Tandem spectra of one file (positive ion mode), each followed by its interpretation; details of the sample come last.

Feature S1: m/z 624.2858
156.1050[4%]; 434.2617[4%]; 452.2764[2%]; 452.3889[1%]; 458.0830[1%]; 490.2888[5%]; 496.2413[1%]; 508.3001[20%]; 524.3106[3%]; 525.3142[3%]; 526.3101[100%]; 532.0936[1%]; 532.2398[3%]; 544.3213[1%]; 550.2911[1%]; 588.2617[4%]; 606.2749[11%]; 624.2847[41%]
Level 4: C35H40F3N3O2S | [M+H]+. tR 558 s.
Peak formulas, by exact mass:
  624.2847 = precursor
  606.2749 = C35H39F3N3OS+
  588.2617 = C35H37F3N3S+
  526.3101 = C35H41FNO2+
  508.3001 = C32H40F2NO2+

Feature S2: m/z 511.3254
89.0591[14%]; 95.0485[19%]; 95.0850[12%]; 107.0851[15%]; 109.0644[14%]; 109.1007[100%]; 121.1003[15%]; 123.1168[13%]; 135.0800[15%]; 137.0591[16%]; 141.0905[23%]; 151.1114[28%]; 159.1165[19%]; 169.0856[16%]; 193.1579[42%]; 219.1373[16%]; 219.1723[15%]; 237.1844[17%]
C28H47O8+; most likely C28H46O8 as [M+H]+. No structure assigned. Confidence 0.90. tR 559 s.
Peak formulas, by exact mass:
  237.1844 = C15H25O2+
  219.1373 = C14H19O2+
  193.1579 = C13H21O+
  169.0856 = C9H13O3+
  159.1165 = C12H15+
  151.1114 = C10H15O+
  141.0905 = C8H13O2+
  137.0591 = C8H9O2+
  135.0800 = C9H11O+
  123.1168 = C9H15+
  121.1003 = C9H13+
  109.1007 = C8H13+
  109.0644 = C7H9O+
  107.0851 = C8H11+
  95.0850 = C7H11+
  95.0485 = C6H7O+

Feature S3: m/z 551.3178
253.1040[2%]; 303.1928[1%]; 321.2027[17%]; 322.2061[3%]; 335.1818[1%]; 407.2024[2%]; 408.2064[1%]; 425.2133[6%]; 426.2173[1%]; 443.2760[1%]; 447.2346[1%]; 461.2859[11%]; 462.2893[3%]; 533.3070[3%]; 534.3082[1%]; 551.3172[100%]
C28H48NaO9+; most likely C28H48O9 as [M+Na]+. No structure assigned. Confidence 0.97. tR 559 s.
Peak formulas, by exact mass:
  551.3172 = precursor
  533.3070 = C28H46NaO8+
  461.2859 = C25H42NaO6+
  447.2346 = C23H36NaO7+
  425.2133 = C20H34NaO8+
  407.2024 = C20H32NaO7+
  335.1818 = C17H28NaO5+
  321.2027 = C17H30NaO4+
  303.1928 = C17H28NaO3+
  253.1040 = C11H18NaO5+

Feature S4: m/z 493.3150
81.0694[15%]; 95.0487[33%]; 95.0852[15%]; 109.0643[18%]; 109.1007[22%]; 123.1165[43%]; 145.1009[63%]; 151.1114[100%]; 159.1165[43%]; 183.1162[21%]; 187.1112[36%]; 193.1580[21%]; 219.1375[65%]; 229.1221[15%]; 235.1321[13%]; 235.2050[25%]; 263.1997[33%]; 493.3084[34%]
Composition C28H45O7+; not identified further. Confidence 0.98. tR 560 s.
Peak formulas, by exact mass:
  263.1997 = C17H27O2+
  235.2050 = C16H27O+
  235.1321 = C14H19O3+
  229.1221 = C15H17O2+
  219.1375 = C14H19O2+
  193.1580 = C13H21O+
  187.1112 = C13H15O+
  183.1162 = C14H15+
  159.1165 = C12H15+
  151.1114 = C10H15O+
  145.1009 = C11H13+
  123.1165 = C9H15+
  109.1007 = C8H13+
  109.0643 = C7H9O+
  95.0852 = C7H11+
  95.0487 = C6H7O+
  81.0694 = C6H9+

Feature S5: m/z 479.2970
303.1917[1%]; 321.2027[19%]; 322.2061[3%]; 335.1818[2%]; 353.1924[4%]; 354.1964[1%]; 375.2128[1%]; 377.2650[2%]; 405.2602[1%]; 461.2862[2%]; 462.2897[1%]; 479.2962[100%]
C25H44NaO7+; most likely C25H44O7 as [M+Na]+. No structure assigned. Confidence 0.98. tR 562 s.
Peak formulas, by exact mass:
  479.2962 = precursor
  461.2862 = C25H42NaO6+
  377.2650 = C21H38NaO4+
  353.1924 = C17H30NaO6+
  335.1818 = C17H28NaO5+
  321.2027 = C17H30NaO4+

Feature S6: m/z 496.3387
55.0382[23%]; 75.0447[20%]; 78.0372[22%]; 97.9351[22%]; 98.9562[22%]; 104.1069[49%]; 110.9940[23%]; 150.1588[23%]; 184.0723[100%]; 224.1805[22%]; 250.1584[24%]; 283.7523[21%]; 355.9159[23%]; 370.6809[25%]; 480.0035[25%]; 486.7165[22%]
LPC 16:0, C24H50NO7P, [M+H]+; lysophosphatidylcholine by its class-specific fragments. tR 563 s.
Peak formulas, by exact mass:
  250.1584 = C18H20N+
  184.0723 = C5H15NO4P+
  110.9940 = C4HNO3+•
  104.1069 = C5H14NO+
  75.0447 = C3H7O2+

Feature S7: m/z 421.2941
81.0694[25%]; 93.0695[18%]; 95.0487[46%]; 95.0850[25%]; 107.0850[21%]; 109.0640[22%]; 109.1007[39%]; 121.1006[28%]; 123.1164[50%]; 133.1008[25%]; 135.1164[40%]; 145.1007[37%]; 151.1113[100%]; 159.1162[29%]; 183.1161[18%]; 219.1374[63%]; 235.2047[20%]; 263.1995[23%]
Composition C25H41O5+; not identified further. Confidence 1.00. tR 563 s.
Peak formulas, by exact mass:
  263.1995 = C17H27O2+
  235.2047 = C16H27O+
  219.1374 = C14H19O2+
  183.1161 = C14H15+
  159.1162 = C12H15+
  151.1113 = C10H15O+
  145.1007 = C11H13+
  135.1164 = C10H15+
  133.1008 = C10H13+
  123.1164 = C9H15+
  121.1006 = C9H13+
  109.1007 = C8H13+
  109.0640 = C7H9O+
  107.0850 = C8H11+
  95.0850 = C7H11+
  95.0487 = C6H7O+
  93.0695 = C7H9+
  81.0694 = C6H9+

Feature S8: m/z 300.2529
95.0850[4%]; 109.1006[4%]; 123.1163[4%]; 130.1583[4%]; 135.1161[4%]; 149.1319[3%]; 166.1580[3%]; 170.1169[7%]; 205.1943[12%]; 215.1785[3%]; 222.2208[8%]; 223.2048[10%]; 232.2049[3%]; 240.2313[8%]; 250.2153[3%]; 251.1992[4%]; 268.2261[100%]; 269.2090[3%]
Composition C17H34NO3+; not identified further. Confidence 0.99. tR 565 s.
Peak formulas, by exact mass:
  268.2261 = C16H30NO2+
  251.1992 = C16H27O2+
  240.2313 = C15H30NO+
  223.2048 = C15H27O+
  222.2208 = C15H28N+
  205.1943 = C15H25+
  170.1169 = C9H16NO2+
  109.1006 = C8H13+
  95.0850 = C7H11+
Candidates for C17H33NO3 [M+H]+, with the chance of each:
  9-(octylamino)-9-oxononanoic acid, CCCCCCCCNC(=O)CCCCCCCC(=O)O, p=11%
  not listed, p=89%

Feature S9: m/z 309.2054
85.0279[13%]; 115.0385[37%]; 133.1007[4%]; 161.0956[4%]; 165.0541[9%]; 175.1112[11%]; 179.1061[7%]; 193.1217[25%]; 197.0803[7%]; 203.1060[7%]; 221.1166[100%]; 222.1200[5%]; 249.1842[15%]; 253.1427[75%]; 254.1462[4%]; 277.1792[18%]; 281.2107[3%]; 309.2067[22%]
Composition C18H29O4+; not identified further. Confidence 0.99. tR 566 s.
Peak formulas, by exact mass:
  309.2067 = precursor
  277.1792 = C17H25O3+
  253.1427 = C14H21O4+
  249.1842 = C16H25O2+
  221.1166 = C13H17O3+
  197.0803 = C10H13O4+
  193.1217 = C12H17O2+
  179.1061 = C11H15O2+
  175.1112 = C12H15O+
  165.0541 = C9H9O3+
  133.1007 = C10H13+
  115.0385 = C5H7O3+
  85.0279 = C4H5O2+

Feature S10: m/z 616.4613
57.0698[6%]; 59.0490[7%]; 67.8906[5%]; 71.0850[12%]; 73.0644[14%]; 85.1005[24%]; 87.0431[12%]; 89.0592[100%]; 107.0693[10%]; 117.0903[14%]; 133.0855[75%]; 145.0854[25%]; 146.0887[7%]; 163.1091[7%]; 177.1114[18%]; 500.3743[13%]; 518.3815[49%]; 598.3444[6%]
C30H66NO11+; most likely C30H62O11 as [M+NH4]+. No structure assigned. Confidence 0.92. tR 566 s.
Peak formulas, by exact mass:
  177.1114 = C8H17O4+
  145.0854 = C7H13O3+
  133.0855 = C6H13O3+
  117.0903 = C6H13O2+
  107.0693 = C4H11O3+
  89.0592 = C4H9O2+
  87.0431 = C4H7O2+
  85.1005 = C6H13+
  73.0644 = C4H9O+
  71.0850 = C5H11+
  59.0490 = C3H7O+
  57.0698 = C4H9+
Candidates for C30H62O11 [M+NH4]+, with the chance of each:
  CCCCCCCCCCOCCOCCOCCOCCOCCOCCOCCOCCOCCOCCO, p=46%
  not listed, p=54%

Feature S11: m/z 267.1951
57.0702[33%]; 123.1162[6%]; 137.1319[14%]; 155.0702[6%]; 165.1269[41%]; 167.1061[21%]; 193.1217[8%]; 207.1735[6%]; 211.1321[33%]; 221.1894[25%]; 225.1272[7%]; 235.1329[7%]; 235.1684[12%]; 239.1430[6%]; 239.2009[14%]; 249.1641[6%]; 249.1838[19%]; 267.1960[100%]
Composition C16H27O3+; not identified further. Confidence 0.99. tR 567 s.
Peak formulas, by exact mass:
  267.1960 = precursor
  249.1838 = C16H25O2+
  235.1684 = C15H23O2+
  221.1894 = C15H25O+
  211.1321 = C12H19O3+
  207.1735 = C14H23O+
  193.1217 = C12H17O2+
  167.1061 = C10H15O2+
  165.1269 = C11H17O+
  155.0702 = C8H11O3+
  137.1319 = C10H17+
  123.1162 = C9H15+
  57.0702 = C4H9+

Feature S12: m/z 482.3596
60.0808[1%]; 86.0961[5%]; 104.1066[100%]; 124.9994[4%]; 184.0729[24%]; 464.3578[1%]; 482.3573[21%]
Lipid LPC O-16:0 (C24H52NO6P, [M+H]+), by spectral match. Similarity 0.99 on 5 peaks. tR 575 s.
Peak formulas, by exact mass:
  482.3573 = precursor
  184.0729 = C5H15NO4P+
  124.9994 = C2H6O4P+
  104.1066 = C5H14NO+
  86.0961 = C5H12N+
  60.0808 = C3H10N+

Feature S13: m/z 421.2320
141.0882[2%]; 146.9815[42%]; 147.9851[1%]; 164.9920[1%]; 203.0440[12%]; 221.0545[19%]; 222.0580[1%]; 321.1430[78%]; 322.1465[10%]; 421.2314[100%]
C18H39NaO7P+; most likely C18H39O7P as [M+Na]+. No structure assigned. Confidence 1.00. tR 578 s.
Peak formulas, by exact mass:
  421.2314 = precursor
  321.1430 = C12H27NaO6P+
  221.0545 = C6H15NaO5P+
  203.0440 = C6H13NaO4P+
  146.9815 = C2H5NaO4P+
Candidates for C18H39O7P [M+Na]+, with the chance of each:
  Tri(butoxyethyl)phosphate, CCCCOCCOP(=O)(OCCOCCCC)OCCOCCCC, p=17%
  not listed, p=83%

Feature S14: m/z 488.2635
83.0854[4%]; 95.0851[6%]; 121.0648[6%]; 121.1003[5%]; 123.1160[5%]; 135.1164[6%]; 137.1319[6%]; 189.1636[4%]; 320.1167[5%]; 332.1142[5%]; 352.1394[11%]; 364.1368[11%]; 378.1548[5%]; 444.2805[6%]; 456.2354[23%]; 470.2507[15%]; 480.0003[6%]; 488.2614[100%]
Ion formula probably C27H38NO7+. Confidence 0.84. tR 583 s.
Peak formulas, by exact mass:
  488.2614 = precursor
  470.2507 = C27H36NO6+
  456.2354 = C26H34NO6+
  378.1548 = C19H24NO7+
  364.1368 = C18H22NO7+
  189.1636 = C14H21+
  137.1319 = C10H17+
  135.1164 = C10H15+
  123.1160 = C9H15+
  121.1003 = C9H13+
  121.0648 = C8H9O+
  95.0851 = C7H11+
  83.0854 = C6H11+

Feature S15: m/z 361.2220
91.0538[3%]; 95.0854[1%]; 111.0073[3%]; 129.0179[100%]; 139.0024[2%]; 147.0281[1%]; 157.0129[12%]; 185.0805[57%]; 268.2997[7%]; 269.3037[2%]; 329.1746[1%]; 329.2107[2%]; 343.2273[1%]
[M+H]+, C18H32O7, C(CCC)OC(=O)CC(O)(CC(=O)OCCCC)C(=O)OCCCC, Tributyl citrate [level 2]. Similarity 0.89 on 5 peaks. tR 588 s.
Peak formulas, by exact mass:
  185.0805 = C9H13O4+
  157.0129 = C6H5O5+
  129.0179 = C5H5O4+
  111.0073 = C5H3O3+

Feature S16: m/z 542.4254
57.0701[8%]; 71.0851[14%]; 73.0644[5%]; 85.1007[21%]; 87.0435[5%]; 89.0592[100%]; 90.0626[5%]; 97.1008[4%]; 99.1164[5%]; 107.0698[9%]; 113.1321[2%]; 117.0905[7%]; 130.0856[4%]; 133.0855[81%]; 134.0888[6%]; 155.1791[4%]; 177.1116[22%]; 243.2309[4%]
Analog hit: Polidocanol | CCCCCCCCCCCCOCCOCCOCCOCCOCCOCCOCCOCCOCCO | [M+NH4]+ | delta -58.0419 | -C3H6O. So [M+NH4]+ of C27H56O9. The scaffold is a hypothesis. tR 590 s.
Peak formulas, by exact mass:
  243.2309 = C15H31O2+
  177.1116 = C8H17O4+
  155.1791 = C11H23+
  133.0855 = C6H13O3+
  117.0905 = C6H13O2+
  113.1321 = C8H17+
  107.0698 = C4H11O3+
  99.1164 = C7H15+
  97.1008 = C7H13+
  89.0592 = C4H9O2+
  87.0435 = C4H7O2+
  85.1007 = C6H13+
  73.0644 = C4H9O+
  71.0851 = C5H11+
  57.0701 = C4H9+

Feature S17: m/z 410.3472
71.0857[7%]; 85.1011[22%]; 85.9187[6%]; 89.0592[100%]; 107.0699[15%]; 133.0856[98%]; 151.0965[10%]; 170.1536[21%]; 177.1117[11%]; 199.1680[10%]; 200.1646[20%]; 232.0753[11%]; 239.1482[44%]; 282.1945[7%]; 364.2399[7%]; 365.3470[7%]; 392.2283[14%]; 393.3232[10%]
Composition C21H48NO6+; not identified further. Confidence 1.00. tR 594 s.
Peak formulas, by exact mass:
  239.1482 = C10H23O6+
  200.1646 = C11H22NO2+
  199.1680 = C12H23O2+
  170.1536 = C10H20NO+
  151.0965 = C6H15O4+
  107.0699 = C4H11O3+
  85.1011 = C6H13+
  71.0857 = C5H11+

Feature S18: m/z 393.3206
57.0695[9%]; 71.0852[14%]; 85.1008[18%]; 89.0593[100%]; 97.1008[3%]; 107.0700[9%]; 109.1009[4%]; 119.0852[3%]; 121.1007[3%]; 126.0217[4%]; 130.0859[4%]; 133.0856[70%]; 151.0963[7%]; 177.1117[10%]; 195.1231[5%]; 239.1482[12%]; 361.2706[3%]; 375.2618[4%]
C21H45O6+; most likely C21H44O6 as [M+H]+. No structure assigned. Confidence 0.96. tR 595 s.
Peak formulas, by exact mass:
  239.1482 = C10H23O6+
  195.1231 = C8H19O5+
  151.0963 = C6H15O4+
  109.1009 = C8H13+
  107.0700 = C4H11O3+
  85.1008 = C6H13+
  71.0852 = C5H11+
  57.0695 = C4H9+
Candidates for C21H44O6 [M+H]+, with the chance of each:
  2-[2-[2-[2-(2-undecoxyethoxy)ethoxy]ethoxy]ethoxy]ethanol, CCCCCCCCCCCOCCOCCOCCOCCOCCO, p=43%
  CCCCCCCC(C)CCOCCOCCOCCOCCOCCO, p=3%
  CCCCCCC(C)CCCOCCOCCOCCOCCOCCO, p=3%
  not listed, p=51%

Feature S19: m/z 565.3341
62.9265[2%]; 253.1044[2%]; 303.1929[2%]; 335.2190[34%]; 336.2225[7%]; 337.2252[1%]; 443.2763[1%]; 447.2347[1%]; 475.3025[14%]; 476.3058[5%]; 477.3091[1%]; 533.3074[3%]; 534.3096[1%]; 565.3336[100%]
C29H50NaO9+; most likely C29H50O9 as [M+Na]+. No structure assigned. Confidence 0.98. tR 599 s.
Peak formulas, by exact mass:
  565.3336 = precursor
  533.3074 = C28H46NaO8+
  335.2190 = C18H32NaO4+
  303.1929 = C17H28NaO3+
  253.1044 = C11H18NaO5+

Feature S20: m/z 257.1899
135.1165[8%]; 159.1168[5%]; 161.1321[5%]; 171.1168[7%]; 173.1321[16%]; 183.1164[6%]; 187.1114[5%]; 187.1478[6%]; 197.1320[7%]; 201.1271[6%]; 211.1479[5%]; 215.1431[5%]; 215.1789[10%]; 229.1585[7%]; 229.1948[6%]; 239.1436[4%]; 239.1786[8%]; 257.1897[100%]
Composition C18H25O+; not identified further. Confidence 1.00. tR 600 s.
Peak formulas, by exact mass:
  257.1897 = precursor
  239.1786 = C18H23+
  229.1948 = C17H25+
  229.1585 = C16H21O+
  215.1789 = C16H23+
  215.1431 = C15H19O+
  211.1479 = C16H19+
  201.1271 = C14H17O+
  197.1320 = C15H17+
  187.1478 = C14H19+
  187.1114 = C13H15O+
  183.1164 = C14H15+
  173.1321 = C13H17+
  171.1168 = C13H15+
  161.1321 = C12H17+
  159.1168 = C12H15+
  135.1165 = C10H15+

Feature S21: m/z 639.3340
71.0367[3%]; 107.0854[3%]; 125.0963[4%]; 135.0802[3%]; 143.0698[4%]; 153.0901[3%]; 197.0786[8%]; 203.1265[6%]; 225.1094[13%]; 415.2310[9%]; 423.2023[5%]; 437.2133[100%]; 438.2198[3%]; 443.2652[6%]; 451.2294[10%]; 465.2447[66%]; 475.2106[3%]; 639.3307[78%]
C31H52NaO12+; most likely C31H52O12 as [M+Na]+. No structure assigned. Confidence 0.97. tR 604 s.
Peak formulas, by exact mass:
  639.3307 = precursor
  465.2447 = C23H38NaO8+
  451.2294 = C22H36NaO8+
  437.2133 = C21H34NaO8+
  415.2310 = C21H35O8+
  225.1094 = C10H18NaO4+
  203.1265 = C10H19O4+
  197.0786 = C8H14NaO4+
  125.0963 = C8H13O+

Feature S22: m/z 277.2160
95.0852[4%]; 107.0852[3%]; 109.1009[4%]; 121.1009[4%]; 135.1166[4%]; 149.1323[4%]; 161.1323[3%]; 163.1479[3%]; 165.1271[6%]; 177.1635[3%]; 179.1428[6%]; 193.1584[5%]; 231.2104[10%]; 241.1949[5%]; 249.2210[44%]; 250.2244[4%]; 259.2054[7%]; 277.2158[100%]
Composition C18H29O2+; not identified further. Confidence 1.00. tR 605 s.
Peak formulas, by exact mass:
  277.2158 = precursor
  259.2054 = C18H27O+
  249.2210 = C17H29O+
  241.1949 = C18H25+
  231.2104 = C17H27+
  193.1584 = C13H21O+
  179.1428 = C12H19O+
  177.1635 = C13H21+
  165.1271 = C11H17O+
  163.1479 = C12H19+
  161.1323 = C12H17+
  149.1323 = C11H17+
  135.1166 = C10H15+
  121.1009 = C9H13+
  109.1009 = C8H13+
  107.0852 = C8H11+
  95.0852 = C7H11+

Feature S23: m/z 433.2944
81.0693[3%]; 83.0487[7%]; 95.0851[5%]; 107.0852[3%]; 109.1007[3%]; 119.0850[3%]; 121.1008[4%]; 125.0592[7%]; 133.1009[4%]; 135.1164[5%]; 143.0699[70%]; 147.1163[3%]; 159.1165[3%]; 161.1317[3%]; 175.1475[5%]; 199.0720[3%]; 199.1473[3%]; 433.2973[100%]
Unassigned. tR 606 s.

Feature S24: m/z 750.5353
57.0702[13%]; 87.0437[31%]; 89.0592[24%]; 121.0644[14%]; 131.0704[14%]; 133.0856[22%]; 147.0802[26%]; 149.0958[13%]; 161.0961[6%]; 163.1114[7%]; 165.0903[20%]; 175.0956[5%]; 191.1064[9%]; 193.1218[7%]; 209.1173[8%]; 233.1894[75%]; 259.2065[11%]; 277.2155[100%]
C39H76NO12+; most likely C39H72O12 as [M+NH4]+. No structure assigned. Confidence 0.94. tR 606 s.
Peak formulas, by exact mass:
  277.2155 = C18H29O2+
  233.1894 = C16H25O+
  209.1173 = C12H17O3+
  193.1218 = C12H17O2+
  191.1064 = C12H15O2+
  175.0956 = C8H15O4+
  165.0903 = C10H13O2+
  163.1114 = C11H15O+
  161.0961 = C11H13O+
  149.0958 = C10H13O+
  147.0802 = C10H11O+
  133.0856 = C6H13O3+
  131.0704 = C6H11O3+
  121.0644 = C8H9O+
  89.0592 = C4H9O2+
  87.0437 = C4H7O2+
  57.0702 = C4H9+

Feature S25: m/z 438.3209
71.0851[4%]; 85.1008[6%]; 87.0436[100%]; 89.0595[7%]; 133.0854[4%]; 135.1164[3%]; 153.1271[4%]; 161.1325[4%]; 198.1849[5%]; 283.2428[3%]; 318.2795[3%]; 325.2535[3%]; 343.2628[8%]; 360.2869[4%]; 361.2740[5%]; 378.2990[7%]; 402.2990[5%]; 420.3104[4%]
Composition C25H44NO5+; not identified further. Likely class: Steroids and steroid derivatives. Confidence 0.99. tR 608 s.
Peak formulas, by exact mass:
  420.3104 = C25H42NO4+
  402.2990 = C25H40NO3+
  378.2990 = C23H40NO3+
  343.2628 = C23H35O2+
  198.1849 = C12H24NO+
  153.1271 = C10H17O+
  87.0436 = C4H7O2+
  85.1008 = C6H13+
  71.0851 = C5H11+

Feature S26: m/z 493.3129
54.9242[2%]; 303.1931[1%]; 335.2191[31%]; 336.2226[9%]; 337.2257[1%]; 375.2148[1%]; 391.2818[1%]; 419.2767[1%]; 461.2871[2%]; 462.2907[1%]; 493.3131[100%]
C26H46NaO7+; most likely C26H46O7 as [M+Na]+. No structure assigned. Confidence 0.97. tR 609 s.
Peak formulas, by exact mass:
  493.3131 = precursor
  461.2871 = C25H42NaO6+
  335.2191 = C18H32NaO4+
  303.1931 = C17H28NaO3+

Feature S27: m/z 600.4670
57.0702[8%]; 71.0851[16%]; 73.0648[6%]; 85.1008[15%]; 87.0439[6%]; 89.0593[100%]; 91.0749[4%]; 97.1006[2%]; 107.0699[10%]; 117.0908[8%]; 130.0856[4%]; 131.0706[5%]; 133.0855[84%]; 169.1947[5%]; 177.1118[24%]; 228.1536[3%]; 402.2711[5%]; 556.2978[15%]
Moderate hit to Polidocanol, CCCCCCCCCCCCOCCOCCOCCOCCOCCOCCOCCOCCOCCO; C30H62O10 as [M+NH4]+. The formula is firmer than the structure. Chain isomers are possible. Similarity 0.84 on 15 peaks. tR 610 s.
Peak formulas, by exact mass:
  177.1118 = C8H17O4+
  169.1947 = C12H25+
  133.0855 = C6H13O3+
  131.0706 = C6H11O3+
  117.0908 = C6H13O2+
  107.0699 = C4H11O3+
  97.1006 = C7H13+
  91.0749 = C4H11O2+
  89.0593 = C4H9O2+
  87.0439 = C4H7O2+
  85.1008 = C6H13+
  73.0648 = C4H9O+
  71.0851 = C5H11+
  57.0702 = C4H9+

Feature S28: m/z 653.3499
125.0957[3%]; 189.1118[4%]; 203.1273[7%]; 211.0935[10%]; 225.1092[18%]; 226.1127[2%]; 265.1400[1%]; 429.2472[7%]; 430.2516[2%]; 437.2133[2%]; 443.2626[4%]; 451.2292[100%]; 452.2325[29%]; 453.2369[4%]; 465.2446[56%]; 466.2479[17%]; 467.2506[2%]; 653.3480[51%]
C32H54NaO12+; most likely C32H54O12 as [M+Na]+. No structure assigned. Confidence 0.98. tR 612 s.
Peak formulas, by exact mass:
  653.3480 = precursor
  465.2446 = C23H38NaO8+
  451.2292 = C22H36NaO8+
  429.2472 = C22H37O8+
  225.1092 = C10H18NaO4+
  211.0935 = C9H16NaO4+
  203.1273 = C10H19O4+
  189.1118 = C9H17O4+

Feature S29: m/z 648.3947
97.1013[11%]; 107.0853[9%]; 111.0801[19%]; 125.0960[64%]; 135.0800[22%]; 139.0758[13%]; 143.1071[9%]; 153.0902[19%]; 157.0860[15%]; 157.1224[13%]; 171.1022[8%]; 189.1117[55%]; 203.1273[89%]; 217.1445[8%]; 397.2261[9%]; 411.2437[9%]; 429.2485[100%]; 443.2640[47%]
C32H58NO12+; most likely C32H54O12 as [M+NH4]+. No structure assigned. Confidence 0.98. tR 613 s.
Peak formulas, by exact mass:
  443.2640 = C23H39O8+
  429.2485 = C22H37O8+
  203.1273 = C10H19O4+
  189.1117 = C9H17O4+
  157.1224 = C9H17O2+
  157.0860 = C8H13O3+
  153.0902 = C9H13O2+
  143.1071 = C8H15O2+
  139.0758 = C8H11O2+
  135.0800 = C9H11O+
  125.0960 = C8H13O+
  111.0801 = C7H11O+
  107.0853 = C8H11+
  97.1013 = C7H13+

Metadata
Acquired on: Q Exactive
This injection: run type: standard
Project: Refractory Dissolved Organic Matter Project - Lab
Keywords: dissolved organic matter
